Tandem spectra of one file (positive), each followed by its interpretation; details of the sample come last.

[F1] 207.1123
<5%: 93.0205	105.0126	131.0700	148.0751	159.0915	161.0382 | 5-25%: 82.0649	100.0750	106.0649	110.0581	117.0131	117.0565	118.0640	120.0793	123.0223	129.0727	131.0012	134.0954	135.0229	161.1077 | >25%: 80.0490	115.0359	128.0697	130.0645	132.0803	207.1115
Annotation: Ion C11H15N2O2+, likely [M+H]+ of C11H14N2O2; structure open. Estimated probability 0.94. Retention time: 16 s.
Peaks:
- 207.1115 C11H15N2O2+ (precursor)
- 161.1077 C10H13N2+ (loss of CH2O2)
- 159.0915 C10H11N2+ (loss of CH4O2)
- 148.0751 C9H10NO+ (loss of C2H5NO)
- 134.0954 C9H12N+ (loss of C2H3NO2)
- 132.0803 C9H10N+ (loss of C2H5NO2)
- 130.0645 C9H8N+ (loss of C2H7NO2)
- 128.0697 C6H10NO2+ (loss of C5H5N)
- 120.0793 C8H10N+ (loss of C3H5NO2)
- 118.0640 C8H8N+ (loss of C3H7NO2)
- 110.0581 C6H8NO+ (loss of C5H7NO)
- 106.0649 C7H8N+
- 100.0750 C5H10NO+
- 82.0649 C5H8N+
- 80.0490 C5H6N+
Ranked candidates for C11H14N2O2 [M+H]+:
- 2-[(2S)-2-pyridin-3-ylpyrrolidin-1-yl]acetic acid, O=C(O)CN1CCCC1c1cccnc1, p=0.11
- 1-methyl-5-pyridin-3-ylpyrrolidine-2-carboxylic acid, CN1C(C(=O)O)CCC1c1cccnc1, p=0.04
- other, p=0.85

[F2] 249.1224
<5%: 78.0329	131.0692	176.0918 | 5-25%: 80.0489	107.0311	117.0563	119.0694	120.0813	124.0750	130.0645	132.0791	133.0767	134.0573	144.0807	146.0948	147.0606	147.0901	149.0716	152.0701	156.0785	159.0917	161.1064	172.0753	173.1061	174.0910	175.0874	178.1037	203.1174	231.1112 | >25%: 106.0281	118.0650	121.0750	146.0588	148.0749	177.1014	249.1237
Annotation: Ion C13H17N2O3+, likely [M+H]+ of C13H16N2O3; structure open. Estimated probability 0.77. Retention time: 21 s.
Peaks:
- 249.1237 C13H17N2O3+ (precursor)
- 231.1112 C13H15N2O2+ (loss of H2O)
- 203.1174 C12H15N2O+ (loss of CH2O2)
- 177.1014 C10H13N2O+ (loss of C3H4O2)
- 174.0910 C11H12NO+ (loss of C2H5NO2)
- 173.1061 C11H13N2+ (loss of C2H4O3)
- 172.0753 C11H10NO+ (loss of C2H7NO2)
- 161.1064 C10H13N2+ (loss of C3H4O3)
- 159.0917 C10H11N2+ (loss of C3H6O3)
- 156.0785 C11H10N+ (loss of C2H7NO3)
- 152.0701 C8H10NO2+ (loss of C5H7NO)
- 148.0749 C9H10NO+
- 147.0901 C9H11N2+
- 146.0948 C10H12N+
- 146.0588 C9H8NO+
- 144.0807 C10H10N+
- 132.0791 C9H10N+
- 130.0645 C9H8N+
- 124.0750 C7H10NO+
- 121.0750 C7H9N2+
- 120.0813 C8H10N+
- 118.0650 C8H8N+
- 106.0281 C6H4NO+
- 80.0489 C5H6N+
- 78.0329 C5H4N+

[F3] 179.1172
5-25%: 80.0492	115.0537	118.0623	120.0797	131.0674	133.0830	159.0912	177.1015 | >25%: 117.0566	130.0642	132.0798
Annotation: Composition C10H15N2O+; not identified further. Likely class: Pyridines and derivatives. Estimated probability 1.00. Retention time: 22 s.
Peaks:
- 132.0798 C9H10N+ (loss of CH5NO)
- 130.0642 C9H8N+ (loss of CH7NO)
- 120.0797 C8H10N+ (loss of C2H5NO)
- 115.0537 C9H7+ (loss of CH8N2O)
- 80.0492 C5H6N+ (loss of C5H9NO)

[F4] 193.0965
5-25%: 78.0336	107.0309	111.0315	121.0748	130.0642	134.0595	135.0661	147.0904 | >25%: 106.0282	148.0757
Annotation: Ion C10H13N2O2+, likely [M+H]+ of C10H12N2O2; structure open. Estimated probability 0.99. Retention time: 38 s.
Peaks:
- 148.0757 C9H10NO+ (loss of CH3NO)
- 147.0904 C9H11N2+ (loss of CH2O2)
- 134.0595 C8H8NO+ (loss of C2H5NO)
- 130.0642 C9H8N+ (loss of CH5NO2)
- 121.0748 C7H9N2+ (loss of C3H4O2)
- 106.0282 C6H4NO+ (loss of C4H9NO)
- 78.0336 C5H4N+
Ranked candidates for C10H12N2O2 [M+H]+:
- 3-(4-Formylaminobutyryl)pyridine, O=CNCCCC(=O)c1cccnc1, p=0.48
- other, p=0.52

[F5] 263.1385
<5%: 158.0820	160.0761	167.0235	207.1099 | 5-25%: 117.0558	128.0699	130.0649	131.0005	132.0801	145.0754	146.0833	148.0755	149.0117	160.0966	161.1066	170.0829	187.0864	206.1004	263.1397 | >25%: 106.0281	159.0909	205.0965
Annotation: The ion is best explained as C14H19N2O3+. Retention time: 43 s.
Peaks:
- 263.1397 C14H19N2O3+ (precursor)
- 207.1099 C11H15N2O2+ (loss of C3H4O)
- 205.0965 C11H13N2O2+ (loss of C3H6O)
- 187.0864 C11H11N2O+ (loss of C3H8O2)
- 161.1066 C10H13N2+
- 160.0761 C10H10NO+
- 159.0909 C10H11N2+
- 148.0755 C9H10NO+
- 145.0754 C9H9N2+
- 132.0801 C9H10N+
- 130.0649 C9H8N+
- 128.0699 C6H10NO2+
- 106.0281 C6H4NO+

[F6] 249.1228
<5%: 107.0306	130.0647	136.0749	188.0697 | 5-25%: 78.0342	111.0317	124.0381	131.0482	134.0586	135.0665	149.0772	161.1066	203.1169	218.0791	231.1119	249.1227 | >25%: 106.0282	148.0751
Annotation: Ion C13H17N2O3+, likely [M+H]+ of C13H16N2O3; structure open. Estimated probability 0.73. Retention time: 64 s.
Peaks:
- 249.1227 C13H17N2O3+ (precursor)
- 231.1119 C13H15N2O2+ (loss of H2O)
- 218.0791 C12H12NO3+ (loss of CH5N)
- 203.1169 C12H15N2O+ (loss of CH2O2)
- 188.0697 C11H10NO2+ (loss of C2H7NO)
- 161.1066 C10H13N2+ (loss of C3H4O3)
- 148.0751 C9H10NO+
- 136.0749 C8H10NO+
- 134.0586 C8H8NO+
- 131.0482 C9H7O+
- 130.0647 C9H8N+
- 124.0381 C6H6NO2+
- 106.0282 C6H4NO+
- 78.0342 C5H4N+

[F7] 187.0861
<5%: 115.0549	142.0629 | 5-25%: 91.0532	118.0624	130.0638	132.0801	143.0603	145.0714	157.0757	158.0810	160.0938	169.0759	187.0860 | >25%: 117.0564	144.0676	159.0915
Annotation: Ion C11H11N2O+, likely [M+H]+ of C11H10N2O; structure open. Estimated probability 0.99. Retention time: 71 s.
Peaks:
- 187.0860 C11H11N2O+ (precursor)
- 169.0759 C11H9N2+ (loss of H2O)
- 159.0915 C10H11N2+ (loss of CO)
- 157.0757 C10H9N2+ (loss of CH2O)
- 143.0603 C9H7N2+ (loss of C2H4O)
- 132.0801 C9H10N+ (loss of C2HNO)
- 130.0638 C9H8N+ (loss of C2H3NO)
- 115.0549 C9H7+ (loss of C2H4N2O)
- 91.0532 C7H7+ (loss of C4H4N2O)
Ranked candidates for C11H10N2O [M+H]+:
- 1-methyl-5-pyridin-3-ylpyrrole-2-carbaldehyde, Cn1c(C=O)ccc1-c1cccnc1, p=0.27
- other, p=0.73

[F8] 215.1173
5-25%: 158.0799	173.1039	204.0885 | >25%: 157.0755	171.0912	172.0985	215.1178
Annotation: Ion C13H15N2O+, likely [M+H]+ of C13H14N2O; structure open. Estimated probability 0.91. Retention time: 108 s.
Peaks:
- 215.1178 C13H15N2O+ (precursor)
- 171.0912 C11H11N2+ (loss of C2H4O)
- 157.0755 C10H9N2+ (loss of C3H6O)

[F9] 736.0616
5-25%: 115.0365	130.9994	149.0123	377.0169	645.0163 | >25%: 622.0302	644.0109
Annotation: Unknown. Retention time: 313 s.

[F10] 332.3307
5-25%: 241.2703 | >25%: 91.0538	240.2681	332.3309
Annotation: [M]+ of C23H42N: Benzyl-dimethyl-tetradecylammonium, CCCCCCCCCCCCCC[N+](C)(C)Cc1ccccc1, or an isomer much like it. Likely class: Benzene and substituted derivatives. Estimated probability 0.97. Retention time: 434 s.
Peaks:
- 332.3309 C23H42N+ (precursor)
- 240.2681 C16H34N+ (loss of C7H8)
- 91.0538 C7H7+
Ranked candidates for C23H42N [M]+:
- Benzyl-dimethyl-tetradecylammonium, CCCCCCCCCCCCCC[N+](C)(C)Cc1ccccc1, p=0.97
- other, p=0.03

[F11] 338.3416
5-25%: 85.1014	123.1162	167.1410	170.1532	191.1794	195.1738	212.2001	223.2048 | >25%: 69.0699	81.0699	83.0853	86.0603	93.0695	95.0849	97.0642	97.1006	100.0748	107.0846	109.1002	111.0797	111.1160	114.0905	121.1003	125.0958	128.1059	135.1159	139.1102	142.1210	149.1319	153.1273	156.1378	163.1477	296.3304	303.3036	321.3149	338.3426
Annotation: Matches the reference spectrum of FA 22:1 amide: C22H43NO, ion [M+H]+. Belongs to fatty acid amide. Retention time: 552 s.
Peaks:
- 338.3426 C22H44NO+ (precursor)
- 321.3149 C22H41O+ (loss of NH3)
- 303.3036 C22H39+ (loss of H2O + NH3)
- 212.2001 C13H26NO+
- 170.1532 C10H20NO+
- 167.1410 C11H19O+
- 163.1477 C12H19+
- 156.1378 C9H18NO+
- 153.1273 C10H17O+
- 149.1319 C11H17+
- 142.1210 C8H16NO+
- 139.1102 C9H15O+
- 135.1159 C10H15+
- 128.1059 C7H14NO+
- 125.0958 C8H13O+
- 123.1162 C9H15+
- 121.1003 C9H13+
- 114.0905 C6H12NO+
- 111.1160 C8H15+
- 111.0797 C7H11O+
- 109.1002 C8H13+
- 107.0846 C8H11+
- 100.0748 C5H10NO+
- 97.1006 C7H13+
- 97.0642 C6H9O+
- 95.0849 C7H11+
- 93.0695 C7H9+
- 86.0603 C4H8NO+
- 85.1014 C6H13+
- 83.0853 C6H11+
- 81.0699 C6H9+
- 69.0699 C5H9+

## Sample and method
Organism: Mus musculus
Instrument: maXis
Study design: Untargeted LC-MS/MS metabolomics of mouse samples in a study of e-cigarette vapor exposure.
Preparation in this study: Standard methanol extraction; Bruker maXis Impact, C18 reversed-phase UHPLC, positive-mode LC-MS/MS, 12 min gradient, 5 uL injection.
Method: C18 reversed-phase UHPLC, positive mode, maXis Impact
Extract: methanol
Data set: SEED - - E-cig
Keywords: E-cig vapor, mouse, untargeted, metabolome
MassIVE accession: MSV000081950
